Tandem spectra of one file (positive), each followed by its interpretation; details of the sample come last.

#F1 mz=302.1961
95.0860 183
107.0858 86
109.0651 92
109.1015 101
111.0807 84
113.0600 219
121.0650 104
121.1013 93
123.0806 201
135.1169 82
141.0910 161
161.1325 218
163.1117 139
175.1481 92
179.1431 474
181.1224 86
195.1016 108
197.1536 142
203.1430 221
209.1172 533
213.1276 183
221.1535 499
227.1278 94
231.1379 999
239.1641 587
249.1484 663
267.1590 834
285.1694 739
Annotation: Ion C15H28NO5+, likely [M+NH4]+ of C15H24O5; structure open. Eluted at 6.5 min.
Assigned peaks: m/z 285.1694 C15H25O5+ loss of NH3; m/z 267.1590 C15H23O4+ loss of H2O + NH3; m/z 249.1484 C15H21O3+ loss of 2 H2O + NH3; m/z 239.1641 C14H23O3+ loss of CH5NO2; m/z 231.1379 C15H19O2+ loss of H9NO3; m/z 227.1278 C12H19O4+ loss of C3H9NO; m/z 221.1535 C14H21O2+ loss of CH7NO3; m/z 213.1276 C15H17O+ loss of H11NO4; m/z 209.1172 C12H17O3+ loss of C3H11NO2; m/z 203.1430 C14H19O+ loss of CH9NO4; m/z 197.1536 C12H21O2+; m/z 181.1224 C11H17O2+; m/z 179.1431 C12H19O+; m/z 175.1481 C13H19+; m/z 163.1117 C11H15O+; m/z 161.1325 C12H17+; m/z 141.0910 C8H13O2+; m/z 135.1169 C10H15+; m/z 121.0650 C8H9O+; m/z 113.0600 C6H9O2+; m/z 111.0807 C7H11O+; m/z 109.1015 C8H13+; m/z 109.0651 C7H9O+; m/z 107.0858 C8H11+; m/z 95.0860 C7H11+

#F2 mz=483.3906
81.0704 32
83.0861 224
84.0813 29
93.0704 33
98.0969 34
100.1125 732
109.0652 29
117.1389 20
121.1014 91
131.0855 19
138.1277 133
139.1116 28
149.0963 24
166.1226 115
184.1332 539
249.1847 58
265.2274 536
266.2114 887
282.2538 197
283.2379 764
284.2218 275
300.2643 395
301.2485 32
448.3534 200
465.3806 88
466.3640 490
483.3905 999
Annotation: Ion C26H51N4O4+, likely [M+H]+ of C26H50N4O4; structure open. Eluted at 6.5 min.
Possible structures for C26H50N4O4 [M+H]+ (probability): NC(=O)CCCCCCCCC(=O)NCCCCCCNC(=O)CCCCCCCCC(N)=O (in silico) 0.10; none of these 0.90
Assigned peaks: m/z 483.3905 precursor; m/z 466.3640 C26H48N3O4+ loss of NH3; m/z 465.3806 C26H49N4O3+ loss of H2O; m/z 448.3534 C26H46N3O3+ loss of H2O + NH3; m/z 300.2643 C16H34N3O2+; m/z 284.2218 C16H30NO3+; m/z 283.2379 C16H31N2O2+; m/z 282.2538 C16H32N3O+; m/z 266.2114 C16H28NO2+; m/z 265.2274 C16H29N2O+; m/z 249.1847 C16H25O2+; m/z 184.1332 C10H18NO2+; m/z 166.1226 C10H16NO+; m/z 138.1277 C9H16N+; m/z 100.1125 C6H14N+; m/z 83.0861 C6H11+

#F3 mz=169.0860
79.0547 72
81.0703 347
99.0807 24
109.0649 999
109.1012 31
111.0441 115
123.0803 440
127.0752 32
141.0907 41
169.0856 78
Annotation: Ion C9H13O3+, likely [M+H]+ of C9H12O3; structure open. Eluted at 6.5 min.
Possible structures for C9H12O3 [M+H]+ (probability): 3-methyl-2-(3-oxobutyl)-2H-furan-5-one, CC(=O)CCC1OC(=O)C=C1C 0.23; 3,5-dimethyl-5-(2-oxopropyl)furan-2-one, CC(=O)CC1(C)C=C(C)C(=O)O1 0.10; CC(=O)CCC1=C(C)COC1=O (in silico) 0.05; none of these 0.62
Assigned peaks: m/z 169.0856 precursor; m/z 141.0907 C8H13O2+ loss of CO; m/z 111.0441 C6H7O2+ loss of C3H6O; m/z 109.0649 C7H9O+ loss of C2H4O2; m/z 81.0703 C6H9+ loss of C3H4O3; m/z 79.0547 C6H7+ loss of C3H6O3

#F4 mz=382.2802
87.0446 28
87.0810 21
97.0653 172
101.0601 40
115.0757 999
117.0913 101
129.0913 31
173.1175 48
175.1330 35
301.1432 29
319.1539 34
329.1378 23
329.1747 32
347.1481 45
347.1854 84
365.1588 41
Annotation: Ion C18H40NO7+, likely [M+NH4]+ of C18H36O7; structure open. Class: Organooxygen compounds. Eluted at 6.5 min.
Possible structures for C18H36O7 [M+NH4]+ (probability): CC(O)COC(C)COC(C)COC(C)COC(C)COCC1CO1 (in silico) 0.07; CC(O)COC(C)COCC(C)OCC(C)OCC1COC(C)(C)O1 0.04; CC(=O)COCC(C)OCC(C)OCC(C)OCC(C)OCC(C)O (in silico) 0.03; none of these 0.86
Assigned peaks: m/z 173.1175 C9H17O3+; m/z 117.0913 C6H13O2+; m/z 115.0757 C6H11O2+; m/z 101.0601 C5H9O2+; m/z 97.0653 C6H9O+

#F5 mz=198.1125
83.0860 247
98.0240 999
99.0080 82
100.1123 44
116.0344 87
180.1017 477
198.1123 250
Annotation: Ion C10H16NO3+, likely [M+H]+ of C10H15NO3; structure open. Eluted at 6.6 min.
Possible structures for C10H15NO3 [M+H]+ (probability): 4-(cyclohexylamino)-4-oxobut-2-enoic acid, O=C(O)C=CC(=O)NC1CCCCC1 0.17; none of these 0.83
Assigned peaks: m/z 198.1123 precursor; m/z 180.1017 C10H14NO2+ loss of H2O; m/z 116.0344 C4H6NO3+ loss of C6H10; m/z 100.1123 C6H14N+ loss of C4H2O3; m/z 99.0080 C4H3O3+ loss of C6H13N; m/z 98.0240 C4H4NO2+; m/z 83.0860 C6H11+

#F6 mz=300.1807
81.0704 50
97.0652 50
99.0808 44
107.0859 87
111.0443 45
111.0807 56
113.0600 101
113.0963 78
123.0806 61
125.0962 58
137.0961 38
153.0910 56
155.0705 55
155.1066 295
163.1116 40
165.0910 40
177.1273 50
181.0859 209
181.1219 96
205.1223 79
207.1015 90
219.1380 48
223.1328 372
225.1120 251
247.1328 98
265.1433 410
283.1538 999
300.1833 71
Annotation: Ion C15H26NO5+, likely [M+NH4]+ of C15H22O5; structure open. Eluted at 6.6 min.
Assigned peaks: m/z 300.1833 precursor; m/z 283.1538 C15H23O5+ loss of NH3; m/z 265.1433 C15H21O4+ loss of H2O + NH3; m/z 247.1328 C15H19O3+ loss of 2 H2O + NH3; m/z 225.1120 C12H17O4+ loss of C3H9NO; m/z 223.1328 C13H19O3+ loss of C2H7NO2; m/z 219.1380 C14H19O2+ loss of CH7NO3; m/z 207.1015 C12H15O3+ loss of C3H11NO2; m/z 205.1223 C13H17O2+ loss of C2H9NO3; m/z 181.1219 C11H17O2+; m/z 181.0859 C10H13O3+; m/z 177.1273 C12H17O+; m/z 165.0910 C10H13O2+; m/z 163.1116 C11H15O+; m/z 155.1066 C9H15O2+; m/z 155.0705 C8H11O3+; m/z 153.0910 C9H13O2+; m/z 125.0962 C8H13O+; m/z 113.0963 C7H13O+; m/z 113.0600 C6H9O2+; m/z 111.0807 C7H11O+; m/z 111.0443 C6H7O2+; m/z 107.0859 C8H11+; m/z 99.0808 C6H11O+; m/z 97.0652 C6H9O+; m/z 81.0704 C6H9+

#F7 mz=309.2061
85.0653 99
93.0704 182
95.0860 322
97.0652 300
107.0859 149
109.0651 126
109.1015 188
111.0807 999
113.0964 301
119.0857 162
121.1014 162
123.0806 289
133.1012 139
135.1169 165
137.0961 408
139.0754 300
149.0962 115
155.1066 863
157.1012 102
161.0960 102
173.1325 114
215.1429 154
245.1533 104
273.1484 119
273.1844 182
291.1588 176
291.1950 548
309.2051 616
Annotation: Composition C18H29O4+; not identified further. Eluted at 6.6 min.
Assigned peaks: m/z 309.2051 precursor; m/z 245.1533 C16H21O2+ loss of C2H8O2; m/z 215.1429 C15H19O+ loss of C3H10O3; m/z 173.1325 C13H17+; m/z 161.0960 C11H13O+; m/z 157.1012 C12H13+; m/z 155.1066 C9H15O2+; m/z 149.0962 C10H13O+; m/z 139.0754 C8H11O2+; m/z 137.0961 C9H13O+; m/z 135.1169 C10H15+; m/z 133.1012 C10H13+; m/z 119.0857 C9H11+; m/z 113.0964 C7H13O+; m/z 111.0807 C7H11O+; m/z 109.1015 C8H13+; m/z 109.0651 C7H9O+; m/z 107.0859 C8H11+; m/z 97.0652 C6H9O+; m/z 95.0860 C7H11+; m/z 93.0704 C7H9+; m/z 85.0653 C5H9O+

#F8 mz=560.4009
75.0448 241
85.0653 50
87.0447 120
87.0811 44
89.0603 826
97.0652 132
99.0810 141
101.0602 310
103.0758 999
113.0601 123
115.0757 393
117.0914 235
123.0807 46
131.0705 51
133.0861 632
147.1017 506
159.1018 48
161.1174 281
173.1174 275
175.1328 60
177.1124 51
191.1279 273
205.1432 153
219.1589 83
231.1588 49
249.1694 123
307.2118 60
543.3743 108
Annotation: Ion C26H58NO11+, likely [M+NH4]+ of C26H54O11; structure open. Class: Organooxygen compounds. Eluted at 6.6 min.
Assigned peaks: m/z 543.3743 C26H55O11+ loss of NH3; m/z 307.2118 C15H31O6+; m/z 249.1694 C12H25O5+; m/z 231.1588 C12H23O4+; m/z 219.1589 C11H23O4+; m/z 205.1432 C10H21O4+; m/z 191.1279 C9H19O4+; m/z 177.1124 C8H17O4+; m/z 175.1328 C9H19O3+; m/z 173.1174 C9H17O3+; m/z 161.1174 C8H17O3+; m/z 159.1018 C8H15O3+; m/z 147.1017 C7H15O3+; m/z 133.0861 C6H13O3+; m/z 131.0705 C6H11O3+; m/z 117.0914 C6H13O2+; m/z 115.0757 C6H11O2+; m/z 113.0601 C6H9O2+; m/z 103.0758 C5H11O2+; m/z 101.0602 C5H9O2+; m/z 99.0810 C6H11O+; m/z 97.0652 C6H9O+; m/z 89.0603 C4H9O2+; m/z 87.0811 C5H11O+; m/z 87.0447 C4H7O2+; m/z 85.0653 C5H9O+; m/z 75.0448 C3H7O2+

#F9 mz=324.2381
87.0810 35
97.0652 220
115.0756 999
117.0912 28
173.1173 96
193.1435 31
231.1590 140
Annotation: Ion C15H34NO6+, likely [M+NH4]+ of C15H30O6; structure open. Eluted at 6.6 min.
Assigned peaks: m/z 231.1590 C12H23O4+ loss of C3H11NO2; m/z 173.1173 C9H17O3+; m/z 115.0756 C6H11O2+; m/z 97.0652 C6H9O+

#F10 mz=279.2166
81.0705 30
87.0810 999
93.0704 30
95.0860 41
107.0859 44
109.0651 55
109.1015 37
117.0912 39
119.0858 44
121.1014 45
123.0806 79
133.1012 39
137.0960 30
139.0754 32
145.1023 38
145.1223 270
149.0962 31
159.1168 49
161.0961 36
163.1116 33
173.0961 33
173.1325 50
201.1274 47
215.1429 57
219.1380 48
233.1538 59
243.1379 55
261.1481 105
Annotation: Ion C14H31O5+, likely [M+H]+ of C14H30O5; structure open. Eluted at 6.6 min.
Possible structures for C14H30O5 [M+H]+ (probability): CCOCC(C)OCC(C)OCC(C)OCC(C)O 0.12; 2-[2-[2-(2-ethoxypropoxy)propoxy]propoxy]propan-1-ol, CCOC(C)COC(C)COC(C)COC(C)CO 0.10; none of these 0.78
Assigned peaks: m/z 145.1223 C8H17O2+; m/z 119.0858 C9H11+; m/z 109.0651 C7H9O+; m/z 107.0859 C8H11+; m/z 95.0860 C7H11+; m/z 87.0810 C5H11O+

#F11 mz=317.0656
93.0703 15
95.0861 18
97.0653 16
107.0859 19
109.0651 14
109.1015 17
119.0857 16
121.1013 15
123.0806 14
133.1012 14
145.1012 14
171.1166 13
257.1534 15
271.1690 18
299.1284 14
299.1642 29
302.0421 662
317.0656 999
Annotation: Composition C16H13O7+; not identified further. Eluted at 6.6 min.
Assigned peaks: m/z 317.0656 precursor; m/z 302.0421 C15H10O7+•

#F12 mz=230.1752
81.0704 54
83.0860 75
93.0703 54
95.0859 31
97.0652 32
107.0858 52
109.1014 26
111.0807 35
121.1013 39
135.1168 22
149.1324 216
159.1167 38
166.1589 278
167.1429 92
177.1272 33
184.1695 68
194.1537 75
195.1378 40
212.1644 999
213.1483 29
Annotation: Ion C12H24NO3+, likely [M+H]+ of C12H23NO3; structure open. Class: Fatty Acyls. Eluted at 6.7 min.
Possible structures for C12H23NO3 [M+H]+ (probability): 12-amino-12-oxododecanoic acid, NC(=O)CCCCCCCCCCC(=O)O (in silico) 0.21; none of these 0.79
Assigned peaks: m/z 212.1644 C12H22NO2+ loss of H2O; m/z 195.1378 C12H19O2+ loss of H2O + NH3; m/z 194.1537 C12H20NO+ loss of 2 H2O; m/z 184.1695 C11H22NO+ loss of CH2O2; m/z 167.1429 C11H19O+ loss of CH5NO2; m/z 166.1589 C11H20N+ loss of CH2O2 + H2O; m/z 149.1324 C11H17+ loss of CH7NO3; m/z 107.0858 C8H11+; m/z 93.0703 C7H9+; m/z 83.0860 C6H11+; m/z 81.0704 C6H9+

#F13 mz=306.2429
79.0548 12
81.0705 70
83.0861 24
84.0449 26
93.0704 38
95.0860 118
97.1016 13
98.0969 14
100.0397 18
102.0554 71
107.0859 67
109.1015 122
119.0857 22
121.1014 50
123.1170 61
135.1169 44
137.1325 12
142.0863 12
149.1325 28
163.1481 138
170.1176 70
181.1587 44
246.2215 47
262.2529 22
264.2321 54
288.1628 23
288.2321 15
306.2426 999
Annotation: Composition C19H32NO2+; not identified further. Eluted at 6.7 min.
Assigned peaks: m/z 306.2426 precursor; m/z 288.2321 C19H30NO+ loss of H2O; m/z 264.2321 C17H30NO+ loss of C2H2O; m/z 262.2529 C18H32N+ loss of CO2; m/z 246.2215 C17H28N+ loss of C2H4O2; m/z 181.1587 C12H21O+; m/z 170.1176 C9H16NO2+; m/z 163.1481 C12H19+; m/z 149.1325 C11H17+; m/z 142.0863 C7H12NO2+; m/z 137.1325 C10H17+; m/z 135.1169 C10H15+; m/z 123.1170 C9H15+; m/z 119.0857 C9H11+; m/z 109.1015 C8H13+; m/z 107.0859 C8H11+; m/z 102.0554 C4H8NO2+; m/z 100.0397 C4H6NO2+; m/z 98.0969 C6H12N+; m/z 97.1016 C7H13+; m/z 95.0860 C7H11+; m/z 93.0704 C7H9+; m/z 84.0449 C4H6NO+; m/z 83.0861 C6H11+; m/z 81.0705 C6H9+; m/z 79.0548 C6H7+

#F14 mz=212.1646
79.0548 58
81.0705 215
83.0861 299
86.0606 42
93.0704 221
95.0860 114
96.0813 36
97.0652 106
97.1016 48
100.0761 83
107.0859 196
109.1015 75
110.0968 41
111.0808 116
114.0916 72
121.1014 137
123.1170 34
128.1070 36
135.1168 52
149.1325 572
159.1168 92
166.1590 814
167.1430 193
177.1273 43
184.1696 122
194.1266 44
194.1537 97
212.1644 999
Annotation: Composition C12H22NO2+; not identified further. Eluted at 6.7 min.
Assigned peaks: m/z 212.1644 precursor; m/z 194.1537 C12H20NO+ loss of H2O; m/z 184.1696 C11H22NO+ loss of CO; m/z 177.1273 C12H17O+ loss of H2O + NH3; m/z 167.1430 C11H19O+ loss of CH3NO; m/z 166.1590 C11H20N+ loss of CH2O2; m/z 159.1168 C12H15+ loss of 2 H2O + NH3; m/z 149.1325 C11H17+ loss of CH5NO2; m/z 135.1168 C10H15+ loss of C2H7NO2; m/z 128.1070 C7H14NO+ loss of C5H8O; m/z 123.1170 C9H15+ loss of C3H7NO2; m/z 114.0916 C6H12NO+ loss of C6H10O; m/z 111.0808 C7H11O+; m/z 110.0968 C7H12N+; m/z 109.1015 C8H13+; m/z 107.0859 C8H11+; m/z 100.0761 C5H10NO+; m/z 97.1016 C7H13+; m/z 97.0652 C6H9O+; m/z 96.0813 C6H10N+; m/z 95.0860 C7H11+; m/z 93.0704 C7H9+; m/z 86.0606 C4H8NO+; m/z 83.0861 C6H11+; m/z 81.0705 C6H9+; m/z 79.0548 C6H7+

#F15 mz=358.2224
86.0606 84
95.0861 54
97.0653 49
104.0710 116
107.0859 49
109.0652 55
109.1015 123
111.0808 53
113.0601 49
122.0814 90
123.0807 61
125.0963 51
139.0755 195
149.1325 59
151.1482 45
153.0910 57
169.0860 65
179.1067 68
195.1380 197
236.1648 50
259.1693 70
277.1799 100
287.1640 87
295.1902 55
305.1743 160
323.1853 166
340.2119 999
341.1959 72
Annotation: Composition C18H32NO6+; not identified further. Eluted at 6.7 min.
Assigned peaks: m/z 341.1959 C18H29O6+ loss of NH3; m/z 340.2119 C18H30NO5+ loss of H2O; m/z 323.1853 C18H27O5+ loss of H2O + NH3; m/z 295.1902 C17H27O4+ loss of CH5NO2; m/z 287.1640 C18H23O3+ loss of H9NO3; m/z 277.1799 C17H25O3+ loss of CH7NO3; m/z 259.1693 C17H23O2+ loss of CH9NO4; m/z 236.1648 C14H22NO2+; m/z 195.1380 C12H19O2+; m/z 179.1067 C11H15O2+; m/z 169.0860 C9H13O3+; m/z 153.0910 C9H13O2+; m/z 151.1482 C11H19+; m/z 149.1325 C11H17+; m/z 139.0755 C8H11O2+; m/z 125.0963 C8H13O+; m/z 113.0601 C6H9O2+; m/z 111.0808 C7H11O+; m/z 109.1015 C8H13+; m/z 109.0652 C7H9O+; m/z 107.0859 C8H11+; m/z 97.0653 C6H9O+; m/z 95.0861 C7H11+

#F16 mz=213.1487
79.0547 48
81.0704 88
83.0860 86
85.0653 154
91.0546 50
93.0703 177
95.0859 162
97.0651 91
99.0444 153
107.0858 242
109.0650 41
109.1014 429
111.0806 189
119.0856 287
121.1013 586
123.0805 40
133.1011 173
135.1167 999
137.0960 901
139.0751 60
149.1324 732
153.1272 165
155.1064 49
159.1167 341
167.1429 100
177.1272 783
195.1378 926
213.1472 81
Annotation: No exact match. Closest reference: Loliolide, CC1(C)CC(O)CC2(C)OC(=O)C=C12 ([M+H]+ 197.1172), shifted by +16.0313 (+CH4). Likely C12H20O3, observed as [M+H]+. The link is tentative. Eluted at 6.7 min.
Assigned peaks: m/z 213.1472 precursor; m/z 195.1378 C12H19O2+ loss of H2O; m/z 177.1272 C12H17O+ loss of 2 H2O; m/z 167.1429 C11H19O+ loss of CH2O2; m/z 159.1167 C12H15+ loss of 3 H2O; m/z 153.1272 C10H17O+ loss of C2H4O2; m/z 149.1324 C11H17+ loss of CH2O2 + H2O; m/z 139.0751 C8H11O2+ loss of C4H10O; m/z 137.0960 C9H13O+ loss of C3H8O2; m/z 135.1167 C10H15+ loss of C2H6O3; m/z 133.1011 C10H13+ loss of C2H8O3; m/z 119.0856 C9H11+ loss of C3H10O3; m/z 111.0806 C7H11O+; m/z 109.1014 C8H13+; m/z 109.0650 C7H9O+; m/z 107.0858 C8H11+; m/z 99.0444 C5H7O2+; m/z 95.0859 C7H11+; m/z 93.0703 C7H9+; m/z 91.0546 C7H7+; m/z 81.0704 C6H9+; m/z 79.0547 C6H7+

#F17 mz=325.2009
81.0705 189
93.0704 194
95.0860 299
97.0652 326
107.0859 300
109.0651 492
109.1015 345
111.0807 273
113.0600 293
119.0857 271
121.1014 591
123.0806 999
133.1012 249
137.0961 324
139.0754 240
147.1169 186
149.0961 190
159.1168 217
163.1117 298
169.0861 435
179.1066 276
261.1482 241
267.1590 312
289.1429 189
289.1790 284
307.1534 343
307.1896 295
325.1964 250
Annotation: Composition C18H29O5+; not identified further. Eluted at 6.8 min.
Assigned peaks: m/z 267.1590 C15H23O4+ loss of C3H6O; m/z 261.1482 C16H21O3+ loss of C2H8O2; m/z 179.1066 C11H15O2+; m/z 169.0861 C9H13O3+; m/z 163.1117 C11H15O+; m/z 159.1168 C12H15+; m/z 149.0961 C10H13O+; m/z 147.1169 C11H15+; m/z 139.0754 C8H11O2+; m/z 137.0961 C9H13O+; m/z 133.1012 C10H13+; m/z 119.0857 C9H11+; m/z 113.0600 C6H9O2+; m/z 111.0807 C7H11O+; m/z 109.1015 C8H13+; m/z 109.0651 C7H9O+; m/z 107.0859 C8H11+; m/z 97.0652 C6H9O+; m/z 95.0860 C7H11+; m/z 93.0704 C7H9+; m/z 81.0705 C6H9+

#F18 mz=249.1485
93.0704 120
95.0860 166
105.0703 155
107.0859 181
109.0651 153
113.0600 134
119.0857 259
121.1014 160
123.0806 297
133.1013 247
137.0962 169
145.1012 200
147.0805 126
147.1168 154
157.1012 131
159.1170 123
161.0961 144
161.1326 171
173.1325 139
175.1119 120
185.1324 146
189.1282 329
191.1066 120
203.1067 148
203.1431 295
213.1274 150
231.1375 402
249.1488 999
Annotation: Composition C15H21O3+; not identified further. Class: Prenol lipids. Eluted at 6.8 min.
Assigned peaks: m/z 249.1488 precursor; m/z 231.1375 C15H19O2+ loss of H2O; m/z 213.1274 C15H17O+ loss of 2 H2O; m/z 203.1431 C14H19O+ loss of CH2O2; m/z 203.1067 C13H15O2+ loss of C2H6O; m/z 191.1066 C12H15O2+ loss of C3H6O; m/z 189.1282 C13H17O+ loss of C2H4O2; m/z 185.1324 C14H17+ loss of CH2O2 + H2O; m/z 175.1119 C12H15O+ loss of C3H6O2; m/z 173.1325 C13H17+ loss of C2H4O3; m/z 161.1326 C12H17+ loss of C3H4O3; m/z 161.0961 C11H13O+ loss of C4H8O2; m/z 159.1170 C12H15+ loss of C3H6O3; m/z 157.1012 C12H13+ loss of C3H8O3; m/z 147.1168 C11H15+; m/z 147.0805 C10H11O+; m/z 145.1012 C11H13+; m/z 137.0962 C9H13O+; m/z 133.1013 C10H13+; m/z 119.0857 C9H11+; m/z 113.0600 C6H9O2+; m/z 109.0651 C7H9O+; m/z 107.0859 C8H11+; m/z 105.0703 C8H9+; m/z 95.0860 C7H11+; m/z 93.0704 C7H9+

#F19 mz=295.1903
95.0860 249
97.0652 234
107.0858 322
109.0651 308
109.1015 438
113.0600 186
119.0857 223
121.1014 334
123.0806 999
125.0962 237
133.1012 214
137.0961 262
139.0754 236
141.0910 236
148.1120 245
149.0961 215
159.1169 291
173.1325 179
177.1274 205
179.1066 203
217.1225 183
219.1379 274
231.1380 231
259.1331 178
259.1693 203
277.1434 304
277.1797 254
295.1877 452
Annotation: Composition C17H27O4+; not identified further. Eluted at 6.8 min.
Assigned peaks: m/z 295.1877 precursor; m/z 277.1797 C17H25O3+ loss of H2O; m/z 259.1693 C17H23O2+ loss of 2 H2O; m/z 231.1380 C15H19O2+ loss of C2H8O2; m/z 219.1379 C14H19O2+ loss of C3H8O2; m/z 217.1225 C14H17O2+ loss of C3H10O2; m/z 179.1066 C11H15O2+; m/z 177.1274 C12H17O+; m/z 173.1325 C13H17+; m/z 159.1169 C12H15+; m/z 149.0961 C10H13O+; m/z 141.0910 C8H13O2+; m/z 139.0754 C8H11O2+; m/z 137.0961 C9H13O+; m/z 133.1012 C10H13+; m/z 125.0962 C8H13O+; m/z 119.0857 C9H11+; m/z 113.0600 C6H9O2+; m/z 109.1015 C8H13+; m/z 109.0651 C7H9O+; m/z 107.0858 C8H11+; m/z 97.0652 C6H9O+; m/z 95.0860 C7H11+

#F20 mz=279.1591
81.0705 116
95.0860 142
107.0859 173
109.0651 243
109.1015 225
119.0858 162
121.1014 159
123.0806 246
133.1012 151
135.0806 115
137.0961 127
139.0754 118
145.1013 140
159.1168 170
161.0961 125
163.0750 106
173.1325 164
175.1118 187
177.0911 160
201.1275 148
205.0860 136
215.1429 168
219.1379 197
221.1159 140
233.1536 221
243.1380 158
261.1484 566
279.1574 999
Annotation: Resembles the [M+H-H2O]+ spectrum of artemisinin (CC1CCC2C(C)C(=O)OC3OC4(C)CCC1C32OO4, m/z 265.1434); the precursor differs by +CH2. That gives C16H23O4+. Probably one more CH2 (methylated form or homolog); the site is not known. The formula is firmer than the structure. Eluted at 6.8 min.
Assigned peaks: m/z 279.1574 precursor; m/z 261.1484 C16H21O3+ loss of H2O; m/z 243.1380 C16H19O2+ loss of 2 H2O; m/z 233.1536 C15H21O2+ loss of CH2O2; m/z 219.1379 C14H19O2+ loss of C2H4O2; m/z 215.1429 C15H19O+ loss of CH2O2 + H2O; m/z 201.1275 C14H17O+ loss of C2H6O3; m/z 177.0911 C11H13O2+; m/z 175.1118 C12H15O+; m/z 173.1325 C13H17+; m/z 161.0961 C11H13O+; m/z 159.1168 C12H15+; m/z 145.1013 C11H13+; m/z 137.0961 C9H13O+; m/z 135.0806 C9H11O+; m/z 133.1012 C10H13+; m/z 119.0858 C9H11+; m/z 109.1015 C8H13+; m/z 109.0651 C7H9O+; m/z 107.0859 C8H11+; m/z 95.0860 C7H11+; m/z 81.0705 C6H9+

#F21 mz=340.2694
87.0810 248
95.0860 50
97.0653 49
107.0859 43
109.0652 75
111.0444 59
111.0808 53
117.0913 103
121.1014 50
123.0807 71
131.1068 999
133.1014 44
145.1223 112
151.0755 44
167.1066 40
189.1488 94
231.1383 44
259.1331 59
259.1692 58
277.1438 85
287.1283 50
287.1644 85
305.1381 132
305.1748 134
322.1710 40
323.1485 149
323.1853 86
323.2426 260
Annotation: Ion C16H38NO6+, likely [M+NH4]+ of C16H34O6; structure open. Class: Organooxygen compounds. Eluted at 6.8 min.
Possible structures for C16H34O6 [M+NH4]+ (probability): CCCOCCOCCOCCCOCCOCCOCC 0.12; CCCOCCOCCOCCOCCOCCOCCC 0.04; none of these 0.84
Assigned peaks: m/z 323.2426 C16H35O6+ loss of NH3; m/z 151.0755 C9H11O2+; m/z 145.1223 C8H17O2+; m/z 133.1014 C10H13+; m/z 131.1068 C7H15O2+; m/z 117.0913 C6H13O2+; m/z 111.0808 C7H11O+; m/z 111.0444 C6H7O2+; m/z 109.0652 C7H9O+; m/z 107.0859 C8H11+; m/z 97.0653 C6H9O+; m/z 95.0860 C7H11+; m/z 87.0810 C5H11O+

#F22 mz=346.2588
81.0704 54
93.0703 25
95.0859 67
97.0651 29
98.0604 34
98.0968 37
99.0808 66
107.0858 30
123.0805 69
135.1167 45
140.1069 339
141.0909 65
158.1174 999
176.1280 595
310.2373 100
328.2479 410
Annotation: Ion C18H36NO5+, likely [M+H]+ of C18H35NO5; structure open. Eluted at 6.8 min.
Assigned peaks: m/z 328.2479 C18H34NO4+ loss of H2O; m/z 176.1280 C8H18NO3+; m/z 158.1174 C8H16NO2+; m/z 141.0909 C8H13O2+; m/z 140.1069 C8H14NO+; m/z 135.1167 C10H15+; m/z 99.0808 C6H11O+; m/z 95.0859 C7H11+; m/z 81.0704 C6H9+

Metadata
Organism listed for the study: Bacillariophyta
Mass spectrometer: Q Exactive
Study design: The design appears to include several culture groups (coded 1, 2 and C) with blanks and a pooled QC.
Preparation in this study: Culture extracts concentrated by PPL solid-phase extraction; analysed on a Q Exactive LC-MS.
Run details: extract: PPL solid-phase extraction
Project: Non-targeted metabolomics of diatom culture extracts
Keywords: Diatom, Exometabolome, Environmental Metabolomics
